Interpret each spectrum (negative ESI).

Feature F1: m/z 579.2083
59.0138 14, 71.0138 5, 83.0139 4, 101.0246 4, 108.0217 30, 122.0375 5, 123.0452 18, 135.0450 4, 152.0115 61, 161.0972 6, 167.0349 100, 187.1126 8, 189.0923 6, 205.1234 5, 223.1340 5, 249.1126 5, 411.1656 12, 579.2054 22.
C28H35O13-; most likely C28H36O13 as [M-H]-. No structure assigned. (p = 0.96). CE 27.5.
Assigned peaks: 579.2054 = C28H35O13- precursor; 223.1340 = C13H19O3-; 205.1234 = C13H17O2-; 189.0923 = C12H13O2-; 187.1126 = C13H15O-; 167.0349 = C8H7O4-; 161.0972 = C11H13O-; 152.0115 = C7H4O4-•; 135.0450 = C8H7O2-; 123.0452 = C7H7O2-; 108.0217 = C6H4O2-•; 101.0246 = C4H5O3-; 83.0139 = C4H3O2-; 71.0138 = C3H3O2-; 59.0138 = C2H3O2-

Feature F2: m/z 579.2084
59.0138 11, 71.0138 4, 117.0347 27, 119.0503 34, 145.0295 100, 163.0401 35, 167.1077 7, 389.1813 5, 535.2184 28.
C28H35O13-; most likely C28H36O13 as [M-H]-. No structure assigned. (p = 0.96). CE 27.5.
Assigned peaks: 535.2184 = C27H35O11- (CO2 lost); 167.1077 = C10H15O2-; 163.0401 = C9H7O3-; 145.0295 = C9H5O2-; 119.0503 = C8H7O-; 117.0347 = C8H5O-; 71.0138 = C3H3O2-; 59.0138 = C2H3O2-

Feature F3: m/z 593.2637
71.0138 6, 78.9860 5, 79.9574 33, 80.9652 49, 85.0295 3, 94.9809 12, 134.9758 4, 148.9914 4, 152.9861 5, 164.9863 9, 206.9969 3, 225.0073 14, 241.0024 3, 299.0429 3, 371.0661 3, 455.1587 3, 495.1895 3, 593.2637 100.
C27H45O12S-; most likely C27H46O12S as [M-H]-. No structure assigned. (p = 0.96). CE 27.5.
Assigned peaks: 593.2637 = C27H45O12S- precursor; 371.0661 = C12H19O11S-; 241.0024 = C6H9O8S-; 225.0073 = C6H9O7S-; 206.9969 = C6H7O6S-; 164.9863 = C4H5O5S-; 152.9861 = C3H5O5S-; 148.9914 = C4H5O4S-; 134.9758 = C3H3O4S-; 94.9809 = CH3O3S-; 85.0295 = C4H5O2-; 80.9652 = HO3S-; 78.9860 = CH3O2S-; 71.0138 = C3H3O2-

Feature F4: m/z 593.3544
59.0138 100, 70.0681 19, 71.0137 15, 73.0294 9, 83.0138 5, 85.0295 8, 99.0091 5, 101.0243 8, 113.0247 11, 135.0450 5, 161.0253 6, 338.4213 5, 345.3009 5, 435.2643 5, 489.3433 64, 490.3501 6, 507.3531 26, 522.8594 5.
C29H53O12-; most likely C29H54O12 as [M-H]-. No structure assigned. (p = 0.94). CE 27.5.
Assigned peaks: 489.3433 = C26H49O8-; 345.3009 = C20H41O4-; 161.0253 = C9H5O3-; 135.0450 = C8H7O2-; 113.0247 = C5H5O3-; 101.0243 = C4H5O3-; 99.0091 = C4H3O3-; 85.0295 = C4H5O2-; 83.0138 = C4H3O2-; 73.0294 = C3H5O2-; 71.0137 = C3H3O2-; 59.0138 = C2H3O2-

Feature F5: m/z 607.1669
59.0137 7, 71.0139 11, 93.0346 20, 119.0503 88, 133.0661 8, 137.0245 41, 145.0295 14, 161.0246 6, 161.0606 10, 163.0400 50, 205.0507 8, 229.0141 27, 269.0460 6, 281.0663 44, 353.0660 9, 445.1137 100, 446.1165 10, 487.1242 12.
C28H31O15-; most likely C28H32O15 as [M-H]-. No structure assigned. (p = 0.99). CE 27.5.
Assigned peaks: 445.1137 = C22H21O10-; 269.0460 = C15H9O5-; 205.0507 = C11H9O4-; 163.0400 = C9H7O3-; 161.0606 = C10H9O2-; 161.0246 = C9H5O3-; 145.0295 = C9H5O2-; 137.0245 = C7H5O3-; 133.0661 = C9H9O-; 119.0503 = C8H7O-; 93.0346 = C6H5O-; 71.0139 = C3H3O2-; 59.0137 = C2H3O2-

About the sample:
Source given for the study: Perilla frutescens
MS platform: Q Exactive
Project: Reference metabolome of Perilla frutescens, several tissues, redundant spectra removed
